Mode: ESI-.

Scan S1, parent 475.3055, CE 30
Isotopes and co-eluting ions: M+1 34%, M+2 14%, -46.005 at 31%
# > 30 %
429.2998 [C27H41O4- (CH2O2 lost)]
# 5–30 %
75.0086 [C2H3O3-], 113.0241 [C5H5O3-], 407.2908
# ≤ 5 %
85.0296 [C4H5O2-], 430.3033
-> The ion is C28H43O6-. RT 345 s.

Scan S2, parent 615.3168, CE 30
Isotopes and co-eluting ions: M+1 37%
# > 30 %
113.0241 [C5H5O3-], 149.0604 [C9H9O2-], 175.0243 [C6H7O6-], 395.2940 [C27H39O2-], 439.2841 [C28H39O4-]
# 5–30 %
75.0085 [C2H3O3-], 85.0293 [C4H5O2-], 99.0085 [C4H3O3-], 553.3154 [C33H45O7- (CH2O3 lost)], 615.3182 [precursor]
-> The ion is C34H47O10-. RT 333 s.

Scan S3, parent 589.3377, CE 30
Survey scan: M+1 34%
# > 30 %
113.0242 [C5H5O3-], 413.3045 [C27H41O3-]
# 5–30 %
75.0086 [C2H3O3-], 85.0293 [C4H5O2-], 95.0137 [C5H3O2-], 99.0086 [C4H3O3-], 117.0189 [C4H5O4-], 175.0242 [C6H7O6-], 369.2797 [C25H37O2-], 395.2942 [C27H39O2-]
-> Ion formula probably C33H49O9-. RT 337 s.

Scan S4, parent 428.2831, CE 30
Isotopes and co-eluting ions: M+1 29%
# > 30 %
148.0435 [C5H10NO2S-], 428.2829 [precursor]
# 5–30 %
336.2896 [C21H38NO2- (C2H4O2S lost)], 380.2794 [C22H38NO4- (CH4S lost)]
# ≤ 5 %
79.9572, 322.2758, 349.2343, 392.1444
-> C23H42NO4S-; most likely C23H43NO4S as [M-H]-. No structure assigned. Likely class: Carboxylic acids and derivatives. RT 336 s.

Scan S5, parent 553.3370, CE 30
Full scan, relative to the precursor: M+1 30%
# > 30 %
113.0241 [C5H5O3-], 377.3051 [C24H41O3-], 553.3392 [precursor]
# 5–30 %
59.0137 [C2H3O2-], 75.0086 [C2H3O3-], 85.0293 [C4H5O2-], 99.0086 [C4H3O3-], 103.0035 [C3H3O4-], 152.9955, 175.0244 [C6H7O6-]
-> Ion formula probably C30H49O9-. RT 340 s.

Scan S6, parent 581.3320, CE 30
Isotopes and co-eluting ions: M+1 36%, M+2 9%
# > 30 %
113.0241 [C5H5O3-], 405.2999 [C25H41O4-]
# 5–30 %
75.0087 [C2H3O3-], 85.0293 [C4H5O2-], 95.0137 [C5H3O2-], 99.0086 [C4H3O3-], 103.0034 [C3H3O4-], 117.0192 [C4H5O4-], 175.0245 [C6H7O6-], 581.3304 [precursor]
-> The ion is C31H49O10-. RT 340 s.

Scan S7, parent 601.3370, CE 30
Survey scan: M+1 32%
# > 30 %
113.0242 [C5H5O3-], 425.3053 [C28H41O3-]
# 5–30 %
75.0087 [C2H3O3-], 85.0293 [C4H5O2-], 99.0086 [C4H3O3-], 103.0033 [C3H3O4-], 117.0191 [C4H5O4-], 149.0603 [C9H9O2-], 175.0246 [C6H7O6-], 350.2353
-> The ion is C34H49O9-. RT 340 s.

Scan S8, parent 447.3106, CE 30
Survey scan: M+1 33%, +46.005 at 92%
# > 30 %
447.3104 [precursor]
# 5–30 %
347.2584 [C22H35O3-], 385.3101 [C26H41O2- (CH2O3 lost)], 403.3210 [C26H43O3- (CO2 lost)]
# ≤ 5 %
71.0501 [C4H7O-], 79.9573, 80.9651, 124.0073, 365.2675, 383.2925
-> C27H43O5-; most likely C27H44O5 as [M-H]-. No structure assigned. RT 338 s.
Structure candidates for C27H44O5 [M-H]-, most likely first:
- CC(=CCCC(C)C1CCC2C3C(O)CC4CC(O)CCC4(C)C3CC(O)C12C)C(=O)O, p=0.41
- CC(C)CCCC(C(=O)O)=C1C(O)CC2(C)C1CCC1C2C(O)CC2CC(O)CCC21C, p=0.05
- C=CCC1C(O)C2C(CC(O)C3(C)C(C(C)CCC(=O)O)CCC23)C2(C)CCC(O)CC12, p=0.04
- CC(C=CC(C)C1CCC2C1C(O)CC1C2C(O)CC2CC(O)CCC21C)C(C)C(=O)O, p=0.03
- other, p=0.47

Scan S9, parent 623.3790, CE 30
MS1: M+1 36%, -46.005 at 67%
# > 30 %
113.0242 [C5H5O3-], 447.3477 [C28H47O4-], 623.3768 [precursor]
# 5–30 %
75.0087 [C2H3O3-], 85.0293 [C4H5O2-], 149.0605 [C9H9O2-], 175.0244 [C6H7O6-], 605.3624
# ≤ 5 %
99.0087 [C4H3O3-], 117.0193 [C4H5O4-]
-> The ion is C34H55O10-. RT 336 s.

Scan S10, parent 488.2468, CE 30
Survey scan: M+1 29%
# > 30 %
162.0226 [C5H8NO3S-]
# 5–30 %
84.0454 [C4H6NO-], 93.0708 [C7H9-], 128.0351 [C5H6NO3-], 133.1019 [C10H13-]
# ≤ 5 %
135.1180, 281.2270
-> C27H38NO5S-; most likely C27H39NO5S as [M-H]-. No structure assigned. RT 339 s.
Structure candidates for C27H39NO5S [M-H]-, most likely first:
- CCC=CCC=CCC=CCC=CCC=CCC=CC(CC(=O)O)SCC(NC(C)=O)C(=O)O (in silico), p=0.15
- CCC=CCC=CCC=CCC=CCC=CC=CC(CCC(=O)O)SCC(NC(C)=O)C(=O)O (in silico), p=0.03
- other, p=0.82

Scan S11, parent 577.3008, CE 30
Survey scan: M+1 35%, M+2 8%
# > 30 %
75.0086 [C2H3O3-], 249.0611 [C9H13O8-], 283.2422 [C21H31-], 327.2321 [C22H31O2-], 577.2981 [precursor]
# 5–30 %
85.0294 [C4H5O2-], 99.0085 [C4H3O3-], 113.0242 [C5H5O3-], 231.0501 [C9H11O7-], 267.0717 [C9H15O9-]
-> The ion is C31H45O10-. RT 345 s.

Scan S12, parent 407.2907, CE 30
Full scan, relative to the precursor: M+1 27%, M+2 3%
# > 30 %
127.0510 [C5H7N2O2-], 145.0615 [C5H9N2O3-], 345.2898 [C22H37N2O- (CH2O3 lost)], 407.2898 [precursor]
# 5–30 %
128.0349 [C5H6NO3-], 363.3000 [C22H39N2O2- (CO2 lost)], 389.2795 [C23H37N2O3- (H2O lost)]
# ≤ 5 %
101.0717 [C4H9N2O-], 116.9281, 278.2487 [C18H32NO-]
-> C23H39N2O4-; most likely C23H40N2O4 as [M-H]-. No structure assigned. RT 346 s.

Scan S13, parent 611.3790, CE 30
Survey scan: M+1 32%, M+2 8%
# > 30 %
113.0242 [C5H5O3-], 435.3473 [C27H47O4-], 611.3794 [precursor]
# 5–30 %
75.0086 [C2H3O3-], 85.0293 [C4H5O2-], 99.0086 [C4H3O3-], 103.0034 [C3H3O4-], 116.9284, 175.0243 [C6H7O6-], 465.3014 [C30H41O4-]
-> Ion formula probably C33H55O10-. RT 337 s.

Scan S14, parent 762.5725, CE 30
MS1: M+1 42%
# > 30 %
89.0241 [C3H5O3-], 101.0241 [C4H5O3-], 113.0241 [C5H5O3-], 119.0347 [C4H7O4-], 554.5145 [C34H68NO4-]
# 5–30 %
143.0345 [C6H7O4-], 161.0452 [C6H9O5-], 179.0558 [C6H11O6-], 310.2745 [C19H36NO2-], 504.3531 [C26H50NO8-]
-> The ion is C41H80NO11-. RT 344 s.

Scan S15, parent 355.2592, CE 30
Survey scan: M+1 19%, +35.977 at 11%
# > 30 %
88.0402 [C3H6NO2-], 355.2590 [precursor]
# 5–30 %
101.0718 [C4H9N2O-], 145.0615 [C5H9N2O3-], 266.2123 [C16H28NO2- (C3H7NO2 lost)], 311.2694 [C18H35N2O2- (CO2 lost)]
# ≤ 5 %
116.9285, 309.3159, 337.2486
-> The ion is C19H35N2O4-. RT 343 s.

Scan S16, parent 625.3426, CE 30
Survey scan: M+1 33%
# > 30 %
87.0087 [C3H3O3-], 113.0241 [C5H5O3-], 255.2324 [C16H31O2-], 269.2482 [C17H33O2-], 341.1078 [C12H21O11-]
# 5–30 %
89.0241 [C3H5O3-], 161.0450 [C6H9O5-], 179.0558 [C6H11O6-], 297.2420 [C18H33O3-], 323.0981 [C12H19O10-]
-> C29H53O14-; most likely C28H52O12 as [M+HCOO]-. No structure assigned. RT 346 s.
Structure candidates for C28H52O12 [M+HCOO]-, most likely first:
- alpha,alpha'-Trehalose 6-palmitate, CCCCCCCCCCCCCCCC(=O)OCC1OC(OC2OC(CO)C(O)C(O)C2O)C(O)C(O)C1O, p=0.08
- CCCCCCCCCCCCCCCC(=O)OC1C(O)C(CO)OC(OC2OC(CO)C(O)C(O)C2O)C1O, p=0.05
- CCCCCCCCCCCCCCCC(=O)OC1C(CO)OC(OC2(CO)OC(CO)C(O)C2O)C(O)C1O, p=0.04
- CCCCCCCCCCCCCCCC(=O)OCC1OC(CO)(OC2OC(CO)C(O)C(O)C2O)C(O)C1O, p=0.04
- CCCCCCCCCCCCCCCC(=O)OC1C(O)C(CO)OC1(CO)OC1OC(CO)C(O)C(O)C1O, p=0.03
- other, p=0.76

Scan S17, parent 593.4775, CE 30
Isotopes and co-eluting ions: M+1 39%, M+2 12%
# > 30 %
297.2426 [C18H33O3-]
# 5–30 %
295.2270 [C18H31O3-], 313.2376 [C18H33O4-], 514.2833, 593.4753 [precursor]
# ≤ 5 %
298.2462
-> The ion is C36H65O6-. RT 345 s.

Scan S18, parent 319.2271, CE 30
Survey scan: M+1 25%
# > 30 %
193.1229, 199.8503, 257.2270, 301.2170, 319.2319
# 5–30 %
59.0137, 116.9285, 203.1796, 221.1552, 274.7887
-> Unknown. RT 340 s.

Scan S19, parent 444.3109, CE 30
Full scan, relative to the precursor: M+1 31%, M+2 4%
# > 30 %
164.0712 [C9H10NO2-], 444.3098 [precursor]
# 5–30 %
147.0448 [C9H7O2-], 296.2587 [C18H34NO2-]
# ≤ 5 %
248.2378 [C17H30N-], 278.2483 [C18H32NO-]
-> C27H42NO4-; most likely C27H43NO4 as [M-H]-. No structure assigned. RT 346 s.

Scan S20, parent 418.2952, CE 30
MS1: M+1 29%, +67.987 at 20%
# > 30 %
164.0714 [C9H10NO2-], 283.2636 [C18H35O2-], 418.2953 [precursor]
# 5–30 %
147.0447 [C9H7O2-], 152.9957, 252.2317, 270.2435 [C16H32NO2-], 325.1318
# ≤ 5 %
217.8535, 297.1371
-> C25H40NO4-; most likely C25H41NO4 as [M-H]-. No structure assigned. RT 336 s.

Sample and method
Organism or sample type: Mus musculus
MS platform: Thermo Orbitrap Exploris 120
Preparation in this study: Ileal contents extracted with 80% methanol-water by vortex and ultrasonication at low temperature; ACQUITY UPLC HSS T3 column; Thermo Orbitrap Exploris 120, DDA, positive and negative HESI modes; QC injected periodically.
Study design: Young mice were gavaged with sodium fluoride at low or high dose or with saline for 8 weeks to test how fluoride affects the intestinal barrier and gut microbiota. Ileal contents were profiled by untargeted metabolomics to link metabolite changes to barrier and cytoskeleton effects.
Material: ileal contents
Strain: C57BL/6J
Treatment: sodium fluoride (gavage)
Time: 8 weeks
Dose: 12 mg/kg
Extract: 80% methanol-water
Title: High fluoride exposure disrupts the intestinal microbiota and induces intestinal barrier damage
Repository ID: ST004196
